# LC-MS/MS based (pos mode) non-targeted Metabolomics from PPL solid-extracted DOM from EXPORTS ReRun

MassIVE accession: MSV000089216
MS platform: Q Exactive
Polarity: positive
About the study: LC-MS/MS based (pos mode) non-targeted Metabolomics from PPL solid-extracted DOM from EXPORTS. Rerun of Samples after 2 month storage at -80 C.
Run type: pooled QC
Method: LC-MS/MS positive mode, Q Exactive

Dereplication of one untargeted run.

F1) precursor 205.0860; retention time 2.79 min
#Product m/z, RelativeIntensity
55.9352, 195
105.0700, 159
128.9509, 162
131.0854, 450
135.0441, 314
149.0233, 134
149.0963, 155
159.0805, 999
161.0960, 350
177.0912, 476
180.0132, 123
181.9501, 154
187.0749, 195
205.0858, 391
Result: The ion is C12H13O3+. Confidence 1.00.
Peaks:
m/z 105.0700 C8H9+ (loss of C4H4O3)
m/z 131.0854 C10H11+ (loss of C2H2O3)
m/z 135.0441 C8H7O2+ (loss of C4H6O)
m/z 149.0233 C8H5O3+ (loss of C4H8)
m/z 149.0963 C10H13O+ (loss of C2O2)
m/z 159.0805 C11H11O+ (loss of CH2O2)
m/z 161.0960 C11H13O+ (loss of CO2)
m/z 177.0912 C11H13O2+ (loss of CO)
m/z 205.0858 C12H13O3+ precursor

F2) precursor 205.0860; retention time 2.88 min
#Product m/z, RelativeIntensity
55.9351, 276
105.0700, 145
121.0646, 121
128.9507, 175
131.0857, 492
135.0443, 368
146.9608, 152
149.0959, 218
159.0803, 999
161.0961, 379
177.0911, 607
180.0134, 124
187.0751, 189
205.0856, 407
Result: The ion is C12H13O3+. Confidence 1.00.
Peaks:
m/z 105.0700 C8H9+ (loss of C4H4O3)
m/z 121.0646 C8H9O+ (loss of C4H4O2)
m/z 131.0857 C10H11+ (loss of C2H2O3)
m/z 135.0443 C8H7O2+ (loss of C4H6O)
m/z 149.0959 C10H13O+ (loss of C2O2)
m/z 159.0803 C11H11O+ (loss of CH2O2)
m/z 161.0961 C11H13O+ (loss of CO2)
m/z 177.0911 C11H13O2+ (loss of CO)
m/z 187.0751 C12H11O2+ (loss of H2O)
m/z 205.0856 C12H13O3+ precursor

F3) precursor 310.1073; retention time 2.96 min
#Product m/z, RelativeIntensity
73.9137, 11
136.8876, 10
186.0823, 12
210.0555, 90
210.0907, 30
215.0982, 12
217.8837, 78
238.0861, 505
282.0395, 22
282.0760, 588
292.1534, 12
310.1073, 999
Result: Tentative composition C18H16NO4+. Confidence 0.58.
Peaks:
m/z 210.0555 C13H8NO2+ (loss of C5H8O2)
m/z 238.0861 C15H12NO2+ (loss of C3H4O2)
m/z 282.0760 C16H12NO4+ (loss of C2H4)
m/z 310.1073 C18H16NO4+ precursor

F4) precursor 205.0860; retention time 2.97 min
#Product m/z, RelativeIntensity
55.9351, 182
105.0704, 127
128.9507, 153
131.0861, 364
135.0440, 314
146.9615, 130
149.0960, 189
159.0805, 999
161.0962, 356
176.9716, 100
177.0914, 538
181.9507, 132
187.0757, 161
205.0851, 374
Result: The ion is C12H13O3+. Confidence 1.00.
Peaks:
m/z 105.0704 C8H9+ (loss of C4H4O3)
m/z 131.0861 C10H11+ (loss of C2H2O3)
m/z 135.0440 C8H7O2+ (loss of C4H6O)
m/z 149.0960 C10H13O+ (loss of C2O2)
m/z 159.0805 C11H11O+ (loss of CH2O2)
m/z 161.0962 C11H13O+ (loss of CO2)
m/z 177.0914 C11H13O2+ (loss of CO)
m/z 187.0757 C12H11O2+ (loss of H2O)
m/z 205.0851 C12H13O3+ precursor

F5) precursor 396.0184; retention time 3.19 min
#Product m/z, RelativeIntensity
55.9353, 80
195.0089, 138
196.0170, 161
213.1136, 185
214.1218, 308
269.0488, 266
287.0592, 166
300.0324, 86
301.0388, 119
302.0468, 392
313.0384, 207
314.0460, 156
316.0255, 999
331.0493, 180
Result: No confident match or formula.

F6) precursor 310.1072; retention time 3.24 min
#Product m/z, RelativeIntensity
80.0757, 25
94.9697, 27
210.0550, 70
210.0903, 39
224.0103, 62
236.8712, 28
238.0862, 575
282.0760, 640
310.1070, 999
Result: Tentative composition C18H16NO4+. Confidence 0.58.
Peaks:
m/z 210.0550 C13H8NO2+ (loss of C5H8O2)
m/z 238.0862 C15H12NO2+ (loss of C3H4O2)
m/z 282.0760 C16H12NO4+ (loss of C2H4)
m/z 310.1070 C18H16NO4+ precursor

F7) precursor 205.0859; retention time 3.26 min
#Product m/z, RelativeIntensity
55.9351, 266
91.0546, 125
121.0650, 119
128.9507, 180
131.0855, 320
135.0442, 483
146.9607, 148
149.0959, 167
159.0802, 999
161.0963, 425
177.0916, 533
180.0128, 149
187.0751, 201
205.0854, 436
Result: The ion is C12H13O3+. Confidence 1.00.
Peaks:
m/z 91.0546 C7H7+ (loss of C5H6O3)
m/z 121.0650 C8H9O+ (loss of C4H4O2)
m/z 131.0855 C10H11+ (loss of C2H2O3)
m/z 135.0442 C8H7O2+ (loss of C4H6O)
m/z 149.0959 C10H13O+ (loss of C2O2)
m/z 159.0802 C11H11O+ (loss of CH2O2)
m/z 161.0963 C11H13O+ (loss of CO2)
m/z 177.0916 C11H13O2+ (loss of CO)
m/z 187.0751 C12H11O2+ (loss of H2O)
m/z 205.0854 C12H13O3+ precursor

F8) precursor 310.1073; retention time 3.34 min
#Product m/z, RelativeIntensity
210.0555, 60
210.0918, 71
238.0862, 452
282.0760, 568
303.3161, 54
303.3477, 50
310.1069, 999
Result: Tentative composition C18H16NO4+. Confidence 0.58.
Peaks:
m/z 210.0555 C13H8NO2+ (loss of C5H8O2)
m/z 210.0918 C14H12NO+ (loss of C4H4O3)
m/z 238.0862 C15H12NO2+ (loss of C3H4O2)
m/z 282.0760 C16H12NO4+ (loss of C2H4)
m/z 310.1069 C18H16NO4+ precursor

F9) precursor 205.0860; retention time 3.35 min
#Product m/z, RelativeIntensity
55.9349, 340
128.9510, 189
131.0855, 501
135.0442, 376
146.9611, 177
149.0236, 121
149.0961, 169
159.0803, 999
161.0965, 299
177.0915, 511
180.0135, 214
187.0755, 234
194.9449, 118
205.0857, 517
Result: The ion is C12H13O3+. Confidence 1.00.
Peaks:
m/z 131.0855 C10H11+ (loss of C2H2O3)
m/z 135.0442 C8H7O2+ (loss of C4H6O)
m/z 149.0236 C8H5O3+ (loss of C4H8)
m/z 149.0961 C10H13O+ (loss of C2O2)
m/z 159.0803 C11H11O+ (loss of CH2O2)
m/z 161.0965 C11H13O+ (loss of CO2)
m/z 177.0915 C11H13O2+ (loss of CO)
m/z 187.0755 C12H11O2+ (loss of H2O)
m/z 205.0857 C12H13O3+ precursor

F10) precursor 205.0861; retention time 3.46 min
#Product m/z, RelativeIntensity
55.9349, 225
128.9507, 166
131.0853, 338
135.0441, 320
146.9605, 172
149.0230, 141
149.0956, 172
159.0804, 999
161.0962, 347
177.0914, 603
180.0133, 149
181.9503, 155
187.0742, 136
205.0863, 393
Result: The ion is C12H13O3+. Another ion of the same compound would help confirm this. Confidence 0.98.
Peaks:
m/z 131.0853 C10H11+ (loss of C2H2O3)
m/z 135.0441 C8H7O2+ (loss of C4H6O)
m/z 149.0230 C8H5O3+ (loss of C4H8)
m/z 149.0956 C10H13O+ (loss of C2O2)
m/z 159.0804 C11H11O+ (loss of CH2O2)
m/z 161.0962 C11H13O+ (loss of CO2)
m/z 177.0914 C11H13O2+ (loss of CO)
m/z 205.0863 C12H13O3+ precursor

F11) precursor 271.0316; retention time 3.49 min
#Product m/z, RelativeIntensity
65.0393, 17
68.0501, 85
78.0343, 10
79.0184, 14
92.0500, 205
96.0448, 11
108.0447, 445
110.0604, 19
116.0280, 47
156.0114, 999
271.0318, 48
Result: Neutral formula C9H10N4O2S2 ([M+H]+); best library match sulfamethizole, SMILES Cc1nnc(NS(=O)(=O)c2ccc(N)cc2)s1.
Peaks:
m/z 65.0393 C5H5+
m/z 68.0501 C4H6N+
m/z 79.0184 C5H3O+ (loss of C4H8N4OS2)
m/z 92.0500 C6H6N+ from *c1ccc(N)cc1
m/z 108.0447 C6H6NO+ (loss of C3H5N3OS2)
m/z 110.0604 C6H8NO+ (loss of C3H3N3OS2)
m/z 116.0280 C3H6N3S+ (loss of C6H5NO2S)
m/z 156.0114 C6H6NO2S+ from *S(=O)(=O)c1ccc(N)cc1
m/z 271.0318 C9H11N4O2S2+ precursor

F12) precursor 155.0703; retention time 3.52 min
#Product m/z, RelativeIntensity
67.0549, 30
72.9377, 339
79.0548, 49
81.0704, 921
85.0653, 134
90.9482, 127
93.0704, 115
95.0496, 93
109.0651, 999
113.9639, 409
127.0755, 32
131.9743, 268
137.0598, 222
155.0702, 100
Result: The ion is C8H11O3+. Possibly formed in the source. Confidence 1.00.
Peaks:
m/z 79.0548 C6H7+ (loss of C2H4O3)
m/z 81.0704 C6H9+ (loss of C2H2O3)
m/z 85.0653 C5H9O+ (loss of C3H2O2)
m/z 93.0704 C7H9+ (loss of CH2O3)
m/z 95.0496 C6H7O+ (loss of C2H4O2)
m/z 109.0651 C7H9O+ (loss of CH2O2)
m/z 137.0598 C8H9O2+ (loss of H2O)
m/z 155.0702 C8H11O3+ precursor

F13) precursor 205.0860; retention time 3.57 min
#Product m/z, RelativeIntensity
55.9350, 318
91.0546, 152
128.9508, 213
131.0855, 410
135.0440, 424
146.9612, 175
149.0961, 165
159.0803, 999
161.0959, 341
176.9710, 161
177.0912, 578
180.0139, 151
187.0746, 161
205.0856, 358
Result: The ion is C12H13O3+. Confidence 1.00.
Peaks:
m/z 91.0546 C7H7+ (loss of C5H6O3)
m/z 131.0855 C10H11+ (loss of C2H2O3)
m/z 135.0440 C8H7O2+ (loss of C4H6O)
m/z 149.0961 C10H13O+ (loss of C2O2)
m/z 159.0803 C11H11O+ (loss of CH2O2)
m/z 161.0959 C11H13O+ (loss of CO2)
m/z 177.0912 C11H13O2+ (loss of CO)
m/z 205.0856 C12H13O3+ precursor

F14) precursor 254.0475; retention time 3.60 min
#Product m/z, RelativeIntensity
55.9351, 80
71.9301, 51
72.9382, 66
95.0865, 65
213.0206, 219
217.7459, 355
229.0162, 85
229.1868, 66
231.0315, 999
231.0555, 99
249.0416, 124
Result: No confident match or formula.

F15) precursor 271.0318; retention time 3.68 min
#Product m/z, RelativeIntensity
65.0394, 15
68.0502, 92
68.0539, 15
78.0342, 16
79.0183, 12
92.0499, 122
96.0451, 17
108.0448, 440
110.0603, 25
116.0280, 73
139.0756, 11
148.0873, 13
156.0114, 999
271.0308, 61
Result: C9H10N4O2S2, seen as [M+H]+. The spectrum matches sulfamethizole, N(c1nnc(C)s1)S(=O)(=O)c1ccc(N)cc1 (MSI level 2).
Peaks:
m/z 65.0394 C5H5+
m/z 68.0502 C4H6N+
m/z 79.0183 C5H3O+ (loss of C4H8N4OS2)
m/z 92.0499 C6H6N+ from *c1ccc(N)cc1
m/z 108.0448 C6H6NO+ (loss of C3H5N3OS2)
m/z 110.0603 C6H8NO+ (loss of C3H3N3OS2)
m/z 116.0280 C3H6N3S+ (loss of C6H5NO2S)
m/z 156.0114 C6H6NO2S+ from *S(=O)(=O)c1ccc(N)cc1
m/z 271.0308 C9H11N4O2S2+ precursor

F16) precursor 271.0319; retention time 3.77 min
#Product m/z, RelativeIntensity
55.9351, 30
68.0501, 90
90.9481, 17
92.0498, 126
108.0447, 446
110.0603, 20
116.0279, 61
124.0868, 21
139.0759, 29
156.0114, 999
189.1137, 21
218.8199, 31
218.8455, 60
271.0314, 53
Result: C9H10N4O2S2, seen as [M+H]+. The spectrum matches sulfamethizole, c1cc(S(=O)(=O)Nc2nnc(C)s2)ccc1N (MSI level 2).
Peaks:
m/z 68.0501 C4H6N+
m/z 92.0498 C6H6N+ from *c1ccc(N)cc1
m/z 108.0447 C6H6NO+ (loss of C3H5N3OS2)
m/z 110.0603 C6H8NO+ (loss of C3H3N3OS2)
m/z 116.0279 C3H6N3S+ (loss of C6H5NO2S)
m/z 156.0114 C6H6NO2S+ from *S(=O)(=O)c1ccc(N)cc1
m/z 271.0314 C9H11N4O2S2+ precursor

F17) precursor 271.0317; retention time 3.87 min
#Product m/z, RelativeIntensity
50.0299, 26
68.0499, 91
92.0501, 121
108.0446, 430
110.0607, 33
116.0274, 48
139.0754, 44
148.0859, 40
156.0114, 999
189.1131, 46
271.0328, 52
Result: Neutral formula C9H10N4O2S2 ([M+H]+); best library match sulfamethizole, SMILES Cc1nnc(NS(=O)(=O)c2ccc(N)cc2)s1.
Peaks:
m/z 68.0499 C4H6N+
m/z 92.0501 C6H6N+ from *c1ccc(N)cc1
m/z 108.0446 C6H6NO+ (loss of C3H5N3OS2)
m/z 110.0607 C6H8NO+ (loss of C3H3N3OS2)
m/z 116.0274 C3H6N3S+ (loss of C6H5NO2S)
m/z 156.0114 C6H6NO2S+ from *S(=O)(=O)c1ccc(N)cc1
m/z 271.0328 C9H11N4O2S2+ precursor

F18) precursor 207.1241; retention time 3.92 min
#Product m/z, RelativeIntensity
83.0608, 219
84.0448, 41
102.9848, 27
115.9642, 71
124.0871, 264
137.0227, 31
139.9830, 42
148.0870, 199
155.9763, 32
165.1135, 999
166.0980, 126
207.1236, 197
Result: The ion is C10H15N4O+. Confidence 0.95.
Peaks:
m/z 83.0608 C4H7N2+ (loss of C6H8N2O)
m/z 84.0448 C4H6NO+ (loss of C6H9N3)
m/z 124.0871 C6H10N3+ (loss of C4H5NO)
m/z 148.0870 C8H10N3+ (loss of C2H5NO)
m/z 165.1135 C8H13N4+ (loss of C2H2O)
m/z 166.0980 C8H12N3O+ (loss of C2H3N)
m/z 207.1236 C10H15N4O+ precursor

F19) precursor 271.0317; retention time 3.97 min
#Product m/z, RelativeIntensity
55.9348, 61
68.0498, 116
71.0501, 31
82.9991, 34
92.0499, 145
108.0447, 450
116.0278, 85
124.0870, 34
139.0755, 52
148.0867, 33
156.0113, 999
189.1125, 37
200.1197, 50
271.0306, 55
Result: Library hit: sulfamethizole; C9H10N4O2S2; [M+H]+; Cc1nnc(NS(=O)(=O)c2ccc(N)cc2)s1.
Peaks:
m/z 68.0498 C4H6N+
m/z 92.0499 C6H6N+ from *c1ccc(N)cc1
m/z 108.0447 C6H6NO+ (loss of C3H5N3OS2)
m/z 116.0278 C3H6N3S+ (loss of C6H5NO2S)
m/z 156.0113 C6H6NO2S+ from *S(=O)(=O)c1ccc(N)cc1
m/z 271.0306 C9H11N4O2S2+ precursor

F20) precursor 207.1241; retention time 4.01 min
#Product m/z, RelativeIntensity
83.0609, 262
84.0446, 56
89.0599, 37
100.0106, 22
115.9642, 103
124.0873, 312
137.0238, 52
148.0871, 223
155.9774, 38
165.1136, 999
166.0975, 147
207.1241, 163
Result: The ion is C10H15N4O+. Confidence 0.95.
Peaks:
m/z 83.0609 C4H7N2+ (loss of C6H8N2O)
m/z 84.0446 C4H6NO+ (loss of C6H9N3)
m/z 124.0873 C6H10N3+ (loss of C4H5NO)
m/z 148.0871 C8H10N3+ (loss of C2H5NO)
m/z 165.1136 C8H13N4+ (loss of C2H2O)
m/z 166.0975 C8H12N3O+ (loss of C2H3N)
m/z 207.1241 C10H15N4O+ precursor

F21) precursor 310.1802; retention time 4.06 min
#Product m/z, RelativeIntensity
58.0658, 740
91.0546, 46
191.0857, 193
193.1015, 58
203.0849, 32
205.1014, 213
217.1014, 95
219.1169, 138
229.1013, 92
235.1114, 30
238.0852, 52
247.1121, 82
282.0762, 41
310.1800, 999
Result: The ion is C20H24NO2+. Confidence 1.00.
Peaks:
m/z 58.0658 C3H8N+
m/z 91.0546 C7H7+
m/z 191.0857 C15H11+ (loss of C5H13NO2)
m/z 193.1015 C15H13+ (loss of C5H11NO2)
m/z 205.1014 C16H13+ (loss of C4H11NO2)
m/z 217.1014 C17H13+ (loss of C3H11NO2)
m/z 219.1169 C17H15+ (loss of C3H9NO2)
m/z 229.1013 C18H13+ (loss of C2H11NO2)
m/z 247.1121 C18H15O+ (loss of C2H9NO)
m/z 310.1800 C20H24NO2+ precursor

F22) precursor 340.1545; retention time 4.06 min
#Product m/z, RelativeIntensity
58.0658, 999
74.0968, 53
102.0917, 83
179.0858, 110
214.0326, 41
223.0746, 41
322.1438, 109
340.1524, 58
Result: The ion is C20H22NO4+. Confidence 0.97.
Peaks:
m/z 58.0658 C3H8N+
m/z 74.0968 C4H12N+
m/z 102.0917 C5H12NO+
m/z 179.0858 C14H11+ (loss of C6H11NO4)
m/z 322.1438 C20H20NO3+ (loss of H2O)
m/z 340.1524 C20H22NO4+ precursor

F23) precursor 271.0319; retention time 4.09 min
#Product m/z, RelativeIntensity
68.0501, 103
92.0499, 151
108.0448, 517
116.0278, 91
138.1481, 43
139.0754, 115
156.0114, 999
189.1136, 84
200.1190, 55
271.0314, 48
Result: Neutral formula C9H10N4O2S2 ([M+H]+); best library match sulfamethizole, SMILES s1c(C)nnc1NS(=O)(=O)c1ccc(N)cc1.
Peaks:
m/z 68.0501 C4H6N+
m/z 92.0499 C6H6N+ from *c1ccc(N)cc1
m/z 108.0448 C6H6NO+ (loss of C3H5N3OS2)
m/z 116.0278 C3H6N3S+ (loss of C6H5NO2S)
m/z 156.0114 C6H6NO2S+ from *S(=O)(=O)c1ccc(N)cc1
m/z 271.0314 C9H11N4O2S2+ precursor

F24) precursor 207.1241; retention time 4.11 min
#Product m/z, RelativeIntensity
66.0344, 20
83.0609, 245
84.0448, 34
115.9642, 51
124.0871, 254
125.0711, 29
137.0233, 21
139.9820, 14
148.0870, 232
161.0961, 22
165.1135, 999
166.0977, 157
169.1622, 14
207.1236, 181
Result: The ion is C10H15N4O+. Confidence 0.95.
Peaks:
m/z 83.0609 C4H7N2+ (loss of C6H8N2O)
m/z 124.0871 C6H10N3+ (loss of C4H5NO)
m/z 148.0870 C8H10N3+ (loss of C2H5NO)
m/z 165.1135 C8H13N4+ (loss of C2H2O)
m/z 166.0977 C8H12N3O+ (loss of C2H3N)
m/z 207.1236 C10H15N4O+ precursor

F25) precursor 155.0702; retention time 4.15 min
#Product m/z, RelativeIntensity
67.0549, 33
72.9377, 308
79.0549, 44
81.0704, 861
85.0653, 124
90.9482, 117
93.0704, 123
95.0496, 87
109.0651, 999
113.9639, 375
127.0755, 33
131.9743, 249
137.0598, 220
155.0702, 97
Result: The ion is C8H11O3+. Possibly formed in the source. Confidence 1.00.
Peaks:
m/z 79.0549 C6H7+ (loss of C2H4O3)
m/z 81.0704 C6H9+ (loss of C2H2O3)
m/z 85.0653 C5H9O+ (loss of C3H2O2)
m/z 93.0704 C7H9+ (loss of CH2O3)
m/z 95.0496 C6H7O+ (loss of C2H4O2)
m/z 109.0651 C7H9O+ (loss of CH2O2)
m/z 137.0598 C8H9O2+ (loss of H2O)
m/z 155.0702 C8H11O3+ precursor

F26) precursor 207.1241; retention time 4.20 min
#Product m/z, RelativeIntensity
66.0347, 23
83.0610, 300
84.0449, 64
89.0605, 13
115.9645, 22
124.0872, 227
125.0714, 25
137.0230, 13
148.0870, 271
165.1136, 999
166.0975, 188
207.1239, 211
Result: The ion is C10H15N4O+. Confidence 0.95.
Peaks:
m/z 83.0610 C4H7N2+ (loss of C6H8N2O)
m/z 84.0449 C4H6NO+ (loss of C6H9N3)
m/z 124.0872 C6H10N3+ (loss of C4H5NO)
m/z 148.0870 C8H10N3+ (loss of C2H5NO)
m/z 165.1136 C8H13N4+ (loss of C2H2O)
m/z 166.0975 C8H12N3O+ (loss of C2H3N)
m/z 207.1239 C10H15N4O+ precursor

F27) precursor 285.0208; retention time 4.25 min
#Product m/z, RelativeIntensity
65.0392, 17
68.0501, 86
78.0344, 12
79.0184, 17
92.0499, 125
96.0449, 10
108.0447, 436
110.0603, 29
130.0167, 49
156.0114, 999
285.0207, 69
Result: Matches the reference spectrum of Sulfachloropyridazine. Formula C10H9ClN4O2S, ion [M+H]+, structure n1nc(NS(=O)(=O)c2ccc(N)cc2)ccc1Cl.
Peaks:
m/z 65.0392 C5H5+
m/z 68.0501 C4H6N+
m/z 78.0344 C5H4N+
m/z 79.0184 C5H3O+
m/z 92.0499 C6H6N+ from *c1ccc(N)cc1
m/z 96.0449 C5H6NO+ (loss of C5H4ClN3OS)
m/z 108.0447 C6H6NO+ (loss of C4H4ClN3OS)
m/z 110.0603 C6H8NO+ (loss of C4H2ClN3OS)
m/z 130.0167 C4H5ClN3+ from *Nc1ccc(Cl)nn1
m/z 156.0114 C6H6NO2S+ from *S(=O)(=O)c1ccc(N)cc1
m/z 285.0207 C10H10ClN4O2S+ precursor

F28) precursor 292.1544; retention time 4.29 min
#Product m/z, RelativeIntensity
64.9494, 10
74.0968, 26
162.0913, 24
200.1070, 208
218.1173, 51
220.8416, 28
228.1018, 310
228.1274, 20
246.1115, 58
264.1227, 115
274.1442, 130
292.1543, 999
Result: C16H22NO4+; most likely C16H21NO4 as [M+H]+. No structure assigned. Confidence 0.95.
Peaks:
m/z 74.0968 C4H12N+
m/z 162.0913 C10H12NO+ (loss of C6H10O3)
m/z 200.1070 C13H14NO+ (loss of C3H8O3)
m/z 228.1018 C14H14NO2+ (loss of C2H8O2)
m/z 274.1442 C16H20NO3+ (loss of H2O)
m/z 292.1543 C16H22NO4+ precursor

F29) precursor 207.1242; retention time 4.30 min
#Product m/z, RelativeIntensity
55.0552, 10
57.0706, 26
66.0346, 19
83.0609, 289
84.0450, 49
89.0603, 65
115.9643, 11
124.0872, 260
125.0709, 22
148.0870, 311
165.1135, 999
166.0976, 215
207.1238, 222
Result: The ion is C10H15N4O+. Confidence 0.95.
Peaks:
m/z 83.0609 C4H7N2+ (loss of C6H8N2O)
m/z 84.0450 C4H6NO+ (loss of C6H9N3)
m/z 124.0872 C6H10N3+ (loss of C4H5NO)
m/z 148.0870 C8H10N3+ (loss of C2H5NO)
m/z 165.1135 C8H13N4+ (loss of C2H2O)
m/z 166.0976 C8H12N3O+ (loss of C2H3N)
m/z 207.1238 C10H15N4O+ precursor

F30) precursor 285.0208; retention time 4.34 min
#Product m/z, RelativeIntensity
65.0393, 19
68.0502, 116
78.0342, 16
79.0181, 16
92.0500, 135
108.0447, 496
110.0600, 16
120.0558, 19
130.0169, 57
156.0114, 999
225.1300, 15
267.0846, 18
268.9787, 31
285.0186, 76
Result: [M+H]+, C10H9ClN4O2S, Nc1ccc(S(=O)(=O)Nc2ccc(Cl)nn2)cc1, Sulfachloropyridazine [level 2] The isomer Sulfaclozine (Nc1ccc(S(=O)(=O)Nc2cncc(Cl)n2)cc1) fits about as well.
Peaks:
m/z 65.0393 C5H5+
m/z 68.0502 C4H6N+
m/z 92.0500 C6H6N+ (loss of C4H4ClN3O2S)
m/z 108.0447 C6H6NO+ (loss of C4H4ClN3OS)
m/z 110.0600 C6H8NO+ (loss of C4H2ClN3OS)
m/z 120.0558 C6H6N3+ (loss of C4H4ClNO2S)
m/z 130.0169 C4H5ClN3+ (loss of C6H5NO2S)
m/z 156.0114 C6H6NO2S+ (loss of C4H4ClN3)
m/z 285.0186 C10H10ClN4O2S+ precursor

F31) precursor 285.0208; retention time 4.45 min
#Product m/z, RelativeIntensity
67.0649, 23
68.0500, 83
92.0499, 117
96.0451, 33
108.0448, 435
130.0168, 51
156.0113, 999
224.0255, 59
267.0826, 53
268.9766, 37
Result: Sulfachloropyridazine, C10H9ClN4O2S, [M+H]+, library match (level 2). SMILES c1cc(S(=O)(=O)Nc2ccc(Cl)nn2)ccc1N.
Peaks:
m/z 68.0500 C4H6N+
m/z 92.0499 C6H6N+ from *c1ccc(N)cc1
m/z 108.0448 C6H6NO+ (loss of C4H4ClN3OS)
m/z 130.0168 C4H5ClN3+ from *Nc1ccc(Cl)nn1
m/z 156.0113 C6H6NO2S+ from *S(=O)(=O)c1ccc(N)cc1

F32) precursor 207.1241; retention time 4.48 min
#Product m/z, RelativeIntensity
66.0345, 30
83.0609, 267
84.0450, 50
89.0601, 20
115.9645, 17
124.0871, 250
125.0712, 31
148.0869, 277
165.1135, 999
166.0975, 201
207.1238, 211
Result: The ion is C10H15N4O+. Confidence 0.95.
Peaks:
m/z 83.0609 C4H7N2+ (loss of C6H8N2O)
m/z 84.0450 C4H6NO+ (loss of C6H9N3)
m/z 124.0871 C6H10N3+ (loss of C4H5NO)
m/z 148.0869 C8H10N3+ (loss of C2H5NO)
m/z 165.1135 C8H13N4+ (loss of C2H2O)
m/z 166.0975 C8H12N3O+ (loss of C2H3N)
m/z 207.1238 C10H15N4O+ precursor

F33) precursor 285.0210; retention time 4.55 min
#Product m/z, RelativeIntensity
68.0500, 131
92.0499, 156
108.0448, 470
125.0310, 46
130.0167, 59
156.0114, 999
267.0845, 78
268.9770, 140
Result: Sulfachloropyridazine, C10H9ClN4O2S, [M+H]+, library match (level 2). SMILES Nc1ccc(S(=O)(=O)Nc2ccc(Cl)nn2)cc1.
Peaks:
m/z 68.0500 C4H6N+
m/z 92.0499 C6H6N+ from *c1ccc(N)cc1
m/z 108.0448 C6H6NO+ (loss of C4H4ClN3OS)
m/z 130.0167 C4H5ClN3+ from *Nc1ccc(Cl)nn1
m/z 156.0114 C6H6NO2S+ from *S(=O)(=O)c1ccc(N)cc1
